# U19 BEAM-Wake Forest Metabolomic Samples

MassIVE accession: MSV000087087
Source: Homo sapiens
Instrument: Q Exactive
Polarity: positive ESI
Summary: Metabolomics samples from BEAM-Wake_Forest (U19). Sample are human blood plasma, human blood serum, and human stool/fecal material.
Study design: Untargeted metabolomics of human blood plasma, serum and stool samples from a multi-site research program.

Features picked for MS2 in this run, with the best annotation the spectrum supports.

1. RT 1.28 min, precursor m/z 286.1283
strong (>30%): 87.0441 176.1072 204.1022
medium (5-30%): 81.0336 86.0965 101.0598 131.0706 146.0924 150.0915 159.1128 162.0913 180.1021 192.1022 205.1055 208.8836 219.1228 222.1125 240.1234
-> C13H20NO6+; most likely C13H19NO6 as [M+H]+. No structure assigned. Confidence 0.94.
Assigned peaks: 81.0336 C5H5O+; 86.0965 C5H12N+; 87.0441 C4H7O2+; 101.0598 C5H9O2+; 131.0706 C6H11O3+; 150.0915 C9H12NO+; 162.0913 C10H12NO+; 176.1072 C11H14NO+; 180.1021 C10H14NO2+; 192.1022 C11H14NO2+ (loss of C2H6O4); 204.1022 C12H14NO2+ (loss of CH6O4); 219.1228 C10H19O5+ (loss of C3HNO); 222.1125 C12H16NO3+ (loss of CH2O2 + H2O); 240.1234 C12H18NO4+ (loss of CH2O2)

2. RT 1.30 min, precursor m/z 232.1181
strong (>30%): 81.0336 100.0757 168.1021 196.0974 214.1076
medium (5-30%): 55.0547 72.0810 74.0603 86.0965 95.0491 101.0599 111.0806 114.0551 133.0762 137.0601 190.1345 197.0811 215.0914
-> Ion formula C10H18NO5+; adduct and structure open. Confidence 0.99.
Assigned peaks: 55.0547 C4H7+; 72.0810 C4H10N+; 74.0603 C3H8NO+; 81.0336 C5H5O+; 86.0965 C5H12N+; 95.0491 C6H7O+; 100.0757 C5H10NO+; 101.0599 C5H9O2+; 111.0806 C7H11O+; 114.0551 C5H8NO2+; 137.0601 C8H9O2+ (loss of C2H9NO3); 168.1021 C9H14NO2+ (loss of CH2O2 + H2O); 196.0974 C10H14NO3+ (loss of 2 H2O); 197.0811 C10H13O4+ (loss of H2O + NH3); 214.1076 C10H16NO4+ (loss of H2O); 215.0914 C10H15O5+ (loss of NH3)

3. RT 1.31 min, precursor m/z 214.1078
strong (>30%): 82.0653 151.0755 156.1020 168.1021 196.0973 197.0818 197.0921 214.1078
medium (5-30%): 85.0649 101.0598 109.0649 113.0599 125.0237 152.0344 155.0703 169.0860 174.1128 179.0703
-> Ion formula C10H16NO4+; adduct and structure open. Confidence 0.99.
Assigned peaks: 82.0653 C5H8N+; 85.0649 C5H9O+; 101.0598 C5H9O2+; 109.0649 C7H9O+; 113.0599 C6H9O2+; 125.0237 C6H5O3+ (loss of C4H11NO); 151.0755 C9H11O2+ (loss of CH5NO2); 152.0344 C7H6NO3+ (loss of C3H10O); 155.0703 C8H11O3+ (loss of C2H5NO); 156.1020 C8H14NO2+ (loss of C2H2O2); 168.1021 C9H14NO2+ (loss of CH2O2); 169.0860 C9H13O3+ (loss of CH3NO); 179.0703 C10H11O3+ (loss of H2O + NH3); 196.0973 C10H14NO3+ (loss of H2O); 197.0818 C10H13O4+ (loss of NH3); 214.1078 C10H16NO4+ (precursor)

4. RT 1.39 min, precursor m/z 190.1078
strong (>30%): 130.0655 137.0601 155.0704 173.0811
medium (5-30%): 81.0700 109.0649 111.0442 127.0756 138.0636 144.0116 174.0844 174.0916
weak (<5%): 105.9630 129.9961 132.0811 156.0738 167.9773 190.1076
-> C8H16NO4+; most likely C8H12O4 as [M+NH4]+. No structure assigned. Confidence 0.93.
Assigned peaks: 81.0700 C6H9+; 109.0649 C7H9O+ (loss of CH7NO3); 111.0442 C6H7O2+ (loss of C2H9NO2); 127.0756 C7H11O2+ (loss of CH5NO2); 137.0601 C8H9O2+ (loss of 2 H2O + NH3); 155.0704 C8H11O3+ (loss of H2O + NH3); 173.0811 C8H13O4+ (loss of NH3); 190.1076 C8H16NO4+ (precursor)

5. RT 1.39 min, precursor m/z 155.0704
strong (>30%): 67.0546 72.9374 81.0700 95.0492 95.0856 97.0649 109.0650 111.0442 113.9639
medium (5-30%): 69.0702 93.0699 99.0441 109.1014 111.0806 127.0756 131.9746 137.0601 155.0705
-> Ion formula C8H11O3+; adduct and structure open. Confidence 1.00.
Assigned peaks: 67.0546 C5H7+ (loss of C3H4O3); 69.0702 C5H9+ (loss of C3H2O3); 81.0700 C6H9+ (loss of C2H2O3); 93.0699 C7H9+ (loss of CH2O3); 95.0492 C6H7O+ (loss of C2H4O2); 97.0649 C6H9O+ (loss of C2H2O2); 99.0441 C5H7O2+ (loss of C3H4O); 109.0650 C7H9O+ (loss of CH2O2); 111.0442 C6H7O2+ (loss of C2H4O); 111.0806 C7H11O+ (loss of CO2); 127.0756 C7H11O2+ (loss of CO); 137.0601 C8H9O2+ (loss of H2O); 155.0705 C8H11O3+ (precursor)

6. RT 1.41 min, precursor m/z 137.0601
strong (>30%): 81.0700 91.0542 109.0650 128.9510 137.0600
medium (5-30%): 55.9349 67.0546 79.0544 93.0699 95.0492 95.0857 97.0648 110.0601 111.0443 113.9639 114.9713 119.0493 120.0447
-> Ion formula C8H9O2+; adduct and structure open. Confidence 1.00.
Assigned peaks: 67.0546 C5H7+ (loss of C3H2O2); 79.0544 C6H7+ (loss of C2H2O2); 81.0700 C6H9+ (loss of C2O2); 91.0542 C7H7+ (loss of CH2O2); 93.0699 C7H9+ (loss of CO2); 95.0492 C6H7O+ (loss of C2H2O); 109.0650 C7H9O+ (loss of CO); 111.0443 C6H7O2+ (loss of C2H2); 119.0493 C8H7O+ (loss of H2O); 137.0600 C8H9O2+ (precursor)

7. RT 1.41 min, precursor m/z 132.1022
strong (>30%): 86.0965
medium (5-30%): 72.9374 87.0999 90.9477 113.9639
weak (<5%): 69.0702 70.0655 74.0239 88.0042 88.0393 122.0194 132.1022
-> C6H14NO2+; most likely C6H13NO2 as [M+H]+. No structure assigned. Likely class: Carboxylic acids and derivatives. Confidence 0.99.
Chance of each structure for C6H13NO2 [M+H]+: Leucine, CC(C)CC(N)C(=O)O, p=23%; Isoleucine, CCC(C)C(N)C(=O)O, p=12%; Norleucine, CCCCC(N)C(=O)O, p=5%; other, p=60%
Assigned peaks: 69.0702 C5H9+ (loss of CH5NO2); 86.0965 C5H12N+ (loss of CH2O2); 132.1022 C6H14NO2+ (precursor)

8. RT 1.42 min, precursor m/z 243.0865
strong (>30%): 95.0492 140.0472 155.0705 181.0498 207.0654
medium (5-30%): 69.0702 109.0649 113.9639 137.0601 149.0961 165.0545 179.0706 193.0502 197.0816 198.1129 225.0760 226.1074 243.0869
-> Formula C11H14O6 ([M+H]+), rings plus double bonds: 5. No structure assigned.
Assigned peaks: 69.0702 C5H9+; 95.0492 C6H7O+; 109.0649 C7H9O+; 137.0601 C8H9O2+; 140.0472 C7H8O3+•; 155.0705 C8H11O3+ (loss of C3H4O3); 165.0545 C9H9O3+ (loss of C2H6O3); 179.0706 C10H11O3+ (loss of CH2O2 + H2O); 181.0498 C9H9O4+ (loss of C2H6O2); 193.0502 C10H9O4+ (loss of CH6O2); 197.0816 C10H13O4+ (loss of CH2O2); 207.0654 C11H11O4+ (loss of 2 H2O); 225.0760 C11H13O5+ (loss of H2O); 243.0869 C11H15O6+ (precursor)

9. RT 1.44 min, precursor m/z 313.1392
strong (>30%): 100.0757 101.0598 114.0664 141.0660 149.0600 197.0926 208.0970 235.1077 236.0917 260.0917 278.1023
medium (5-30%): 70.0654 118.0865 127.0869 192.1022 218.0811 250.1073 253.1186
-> Best ion formula, uncertain: C14H21N2O6+. Confidence 0.59.
Assigned peaks: 70.0654 C4H8N+; 100.0757 C5H10NO+; 101.0598 C5H9O2+; 118.0865 C5H12NO2+; 127.0869 C6H11N2O+; 141.0660 C6H9N2O2+; 149.0600 C9H9O2+; 192.1022 C11H14NO2+; 197.0926 C9H13N2O3+; 208.0970 C11H14NO3+; 218.0811 C12H12NO3+ (loss of C2H9NO3); 235.1077 C12H15N2O3+ (loss of C2H6O3); 236.0917 C12H14NO4+ (loss of C2H7NO2); 250.1073 C13H16NO4+ (loss of CH5NO2); 253.1186 C12H17N2O4+ (loss of C2H4O2); 260.0917 C14H14NO4+ (loss of 2 H2O + NH3); 278.1023 C14H16NO5+ (loss of H2O + NH3)

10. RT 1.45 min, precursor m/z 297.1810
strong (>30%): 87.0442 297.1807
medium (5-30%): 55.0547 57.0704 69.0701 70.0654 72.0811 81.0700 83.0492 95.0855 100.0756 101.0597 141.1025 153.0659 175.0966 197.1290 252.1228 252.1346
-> Best ion formula, uncertain: C15H25N2O4+. Confidence 0.63.
Assigned peaks: 55.0547 C4H7+; 57.0704 C4H9+; 69.0701 C5H9+; 70.0654 C4H8N+; 72.0811 C4H10N+; 81.0700 C6H9+; 83.0492 C5H7O+; 87.0442 C4H7O2+; 95.0855 C7H11+; 100.0756 C5H10NO+; 101.0597 C5H9O2+; 141.1025 C7H13N2O+; 153.0659 C7H9N2O2+; 175.0966 C8H15O4+; 197.1290 C10H17N2O2+; 252.1228 C13H18NO4+ (loss of C2H7N); 297.1807 C15H25N2O4+ (precursor)

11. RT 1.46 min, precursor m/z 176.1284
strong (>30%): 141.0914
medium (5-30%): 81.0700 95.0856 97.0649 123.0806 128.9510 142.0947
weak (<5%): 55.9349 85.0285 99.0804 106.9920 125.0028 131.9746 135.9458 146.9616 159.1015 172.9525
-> C8H18NO3+; most likely C8H14O3 as [M+NH4]+. No structure assigned. Confidence 0.95.
Chance of each structure for C8H14O3 [M+NH4]+: 5-ethyl-5-[(1R)-1-hydroxyethyl]oxolan-2-one, CCC1(C(C)O)CCC(=O)O1, p=5%; 4-ethyl-5-oxohexanoic acid, CCC(CCC(=O)O)C(C)=O, p=5%; 6-(1-hydroxyethyl)-5-methyloxan-2-one, CC(O)C1OC(=O)CCC1C, p=4%; other, p=86%
Assigned peaks: 81.0700 C6H9+ (loss of C2H9NO3); 85.0285 C4H5O2+ (loss of C4H13NO); 95.0856 C7H11+ (loss of CH7NO3); 97.0649 C6H9O+ (loss of C2H9NO2); 123.0806 C8H11O+ (loss of 2 H2O + NH3); 141.0914 C8H13O2+ (loss of H2O + NH3)

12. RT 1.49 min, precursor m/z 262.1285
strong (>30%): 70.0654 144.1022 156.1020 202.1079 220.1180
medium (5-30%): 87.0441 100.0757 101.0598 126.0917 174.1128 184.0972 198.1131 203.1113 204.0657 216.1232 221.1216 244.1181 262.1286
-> C11H20NO6+; most likely C11H19NO6 as [M+H]+. No structure assigned. Likely class: Carboxylic acids and derivatives. Confidence 0.97.
Assigned peaks: 70.0654 C4H8N+; 87.0441 C4H7O2+; 100.0757 C5H10NO+; 101.0598 C5H9O2+; 126.0917 C7H12NO+; 144.1022 C7H14NO2+; 156.1020 C8H14NO2+; 174.1128 C8H16NO3+ (loss of C3H4O3); 184.0972 C9H14NO3+ (loss of C2H6O3); 198.1131 C10H16NO3+ (loss of CH2O2 + H2O); 202.1079 C9H16NO4+ (loss of C2H4O2); 216.1232 C10H18NO4+ (loss of CH2O2); 220.1180 C9H18NO5+ (loss of C2H2O); 244.1181 C11H18NO5+ (loss of H2O); 262.1286 C11H20NO6+ (precursor)

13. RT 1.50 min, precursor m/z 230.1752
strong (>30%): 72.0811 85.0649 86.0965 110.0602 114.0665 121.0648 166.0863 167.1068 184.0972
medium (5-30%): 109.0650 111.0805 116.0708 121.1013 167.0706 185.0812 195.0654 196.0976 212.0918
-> Ion formula C12H24NO3+; adduct and structure open. Confidence 1.00.
Assigned peaks: 85.0649 C5H9O+; 109.0650 C7H9O+; 111.0805 C7H11O+; 121.0648 C8H9O+; 121.1013 C9H13+; 167.1068 C10H15O2+ (loss of C2H9NO)

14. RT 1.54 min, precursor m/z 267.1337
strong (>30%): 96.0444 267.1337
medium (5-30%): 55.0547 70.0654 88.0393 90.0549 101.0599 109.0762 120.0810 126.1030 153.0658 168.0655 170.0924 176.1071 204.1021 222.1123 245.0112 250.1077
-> C13H19N2O4+; most likely C13H18N2O4 as [M+H]+. No structure assigned. Confidence 0.76.
Assigned peaks: 55.0547 C4H7+; 70.0654 C4H8N+; 88.0393 C3H6NO2+; 90.0549 C3H8NO2+; 96.0444 C5H6NO+; 101.0599 C5H9O2+; 109.0762 C6H9N2+; 120.0810 C8H10N+; 153.0658 C7H9N2O2+; 168.0655 C8H10NO3+ (loss of C5H9NO); 176.1071 C11H14NO+ (loss of C2H5NO3); 204.1021 C12H14NO2+ (loss of CH5NO2); 222.1123 C12H16NO3+ (loss of CH3NO); 250.1077 C13H16NO4+ (loss of NH3); 267.1337 C13H19N2O4+ (precursor)

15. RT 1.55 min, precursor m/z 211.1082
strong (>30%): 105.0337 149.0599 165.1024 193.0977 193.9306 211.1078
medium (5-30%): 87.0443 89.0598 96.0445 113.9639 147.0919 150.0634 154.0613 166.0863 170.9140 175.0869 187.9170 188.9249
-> Ion formula C10H15N2O3+; adduct and structure open. Confidence 0.99.
Chance of each structure: 2-amino-4-oxo-4-phenylbutanoic acid, NC(CC(=O)c1ccccc1)C(=O)O as [M+NH4]+, p=8%; Pelopurin A, O=C1C2CCCN2C(=O)C2(O)CCCN12 as [M+H]+, p=7%; other, p=85%
Assigned peaks: 87.0443 C4H7O2+; 89.0598 C4H9O2+; 96.0445 C5H6NO+; 105.0337 C7H5O+; 147.0919 C9H11N2+ (loss of CH2O2 + H2O); 149.0599 C9H9O2+ (loss of CH6N2O); 165.1024 C9H13N2O+ (loss of CH2O2); 166.0863 C9H12NO2+ (loss of CH3NO); 175.0869 C10H11N2O+ (loss of 2 H2O); 193.0977 C10H13N2O2+ (loss of H2O); 211.1078 C10H15N2O3+ (precursor)

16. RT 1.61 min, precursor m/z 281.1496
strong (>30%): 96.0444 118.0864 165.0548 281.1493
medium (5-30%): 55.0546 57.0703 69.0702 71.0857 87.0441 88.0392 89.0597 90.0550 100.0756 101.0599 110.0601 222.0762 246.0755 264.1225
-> Ion formula C14H21N2O4+; adduct and structure open. Confidence 0.97.
Chance of each structure for C14H20N2O4 [M+H]+: 2-(5-aminopentanoylamino)-3-(4-hydroxyphenyl)propanoic acid, NCCCCC(=O)NC(Cc1ccc(O)cc1)C(=O)O, p=11%; Val-Tyr, CC(C)C(N)C(=O)NC(Cc1ccc(O)cc1)C(=O)O, p=5%; other, p=84%
Assigned peaks: 55.0546 C4H7+; 57.0703 C4H9+; 69.0702 C5H9+; 71.0857 C5H11+; 87.0441 C4H7O2+; 88.0392 C3H6NO2+; 90.0550 C3H8NO2+; 96.0444 C5H6NO+; 100.0756 C5H10NO+; 101.0599 C5H9O2+; 110.0601 C6H8NO+; 118.0864 C5H12NO2+; 165.0548 C9H9O3+; 222.0762 C11H12NO4+ (loss of C3H9N); 264.1225 C14H18NO4+ (loss of NH3); 281.1493 C14H21N2O4+ (precursor)

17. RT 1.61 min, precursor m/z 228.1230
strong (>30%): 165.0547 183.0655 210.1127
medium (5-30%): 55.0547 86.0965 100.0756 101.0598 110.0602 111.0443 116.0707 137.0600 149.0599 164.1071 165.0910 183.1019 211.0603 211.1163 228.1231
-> C11H18NO4+; most likely C11H17NO4 as [M+H]+. No structure assigned. Confidence 0.86.
Assigned peaks: 55.0547 C4H7+; 86.0965 C5H12N+; 100.0756 C5H10NO+; 101.0598 C5H9O2+; 110.0602 C6H8NO+; 111.0443 C6H7O2+; 116.0707 C5H10NO2+; 137.0600 C8H9O2+ (loss of C3H9NO2); 149.0599 C9H9O2+ (loss of C2H9NO2); 164.1071 C10H14NO+ (loss of CH2O2 + H2O); 165.0547 C9H9O3+ (loss of C2H9NO); 165.0910 C10H13O2+ (loss of CH5NO2); 183.0655 C9H11O4+ (loss of C2H7N); 183.1019 C10H15O3+ (loss of CH3NO); 210.1127 C11H16NO3+ (loss of H2O); 228.1231 C11H18NO4+ (precursor)

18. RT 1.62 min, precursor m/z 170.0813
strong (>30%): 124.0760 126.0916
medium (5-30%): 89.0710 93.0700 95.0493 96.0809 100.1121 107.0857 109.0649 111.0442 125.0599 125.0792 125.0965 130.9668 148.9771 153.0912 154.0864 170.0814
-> Ion formula C8H12NO3+; adduct and structure open. Confidence 0.99.
Assigned peaks: 93.0700 C7H9+ (loss of CH3NO3); 95.0493 C6H7O+ (loss of C2H5NO2); 96.0809 C6H10N+ (loss of C2H2O3); 109.0649 C7H9O+ (loss of CH3NO2); 111.0442 C6H7O2+ (loss of C2H5NO); 124.0760 C7H10NO+ (loss of CH2O2); 125.0599 C7H9O2+ (loss of CH3NO); 126.0916 C7H12NO+ (loss of CO2); 170.0814 C8H12NO3+ (precursor)

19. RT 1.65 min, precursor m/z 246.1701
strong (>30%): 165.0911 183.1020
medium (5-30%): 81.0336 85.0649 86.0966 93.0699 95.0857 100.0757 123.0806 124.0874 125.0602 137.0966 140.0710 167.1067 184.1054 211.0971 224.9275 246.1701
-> Ion formula C12H24NO4+; adduct and structure open. Confidence 0.96.
Assigned peaks: 81.0336 C5H5O+; 85.0649 C5H9O+; 93.0699 C7H9+; 95.0857 C7H11+; 123.0806 C8H11O+; 125.0602 C7H9O2+; 137.0966 C9H13O+; 165.0911 C10H13O2+ (loss of C2H11NO2); 167.1067 C10H15O2+ (loss of C2H9NO2); 183.1020 C10H15O3+ (loss of C2H9NO); 246.1701 C12H24NO4+ (precursor)

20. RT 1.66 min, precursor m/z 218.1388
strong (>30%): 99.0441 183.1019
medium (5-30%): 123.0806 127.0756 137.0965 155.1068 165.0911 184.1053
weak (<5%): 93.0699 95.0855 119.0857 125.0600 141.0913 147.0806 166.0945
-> C10H20NO4+; most likely C10H16O4 as [M+NH4]+. No structure assigned. Confidence 0.99.
Chance of each structure for C10H16O4 [M+NH4]+: 6,9-dioxo-decanoic acid, CC(=O)CCC(=O)CCCCC(=O)O, p=18%; other, p=82%
Assigned peaks: 99.0441 C5H7O2+; 123.0806 C8H11O+ (loss of C2H9NO3); 127.0756 C7H11O2+ (loss of C3H9NO2); 137.0965 C9H13O+ (loss of CH7NO3); 141.0913 C8H13O2+ (loss of C2H7NO2); 155.1068 C9H15O2+ (loss of CH5NO2); 165.0911 C10H13O2+ (loss of 2 H2O + NH3); 183.1019 C10H15O3+ (loss of H2O + NH3)
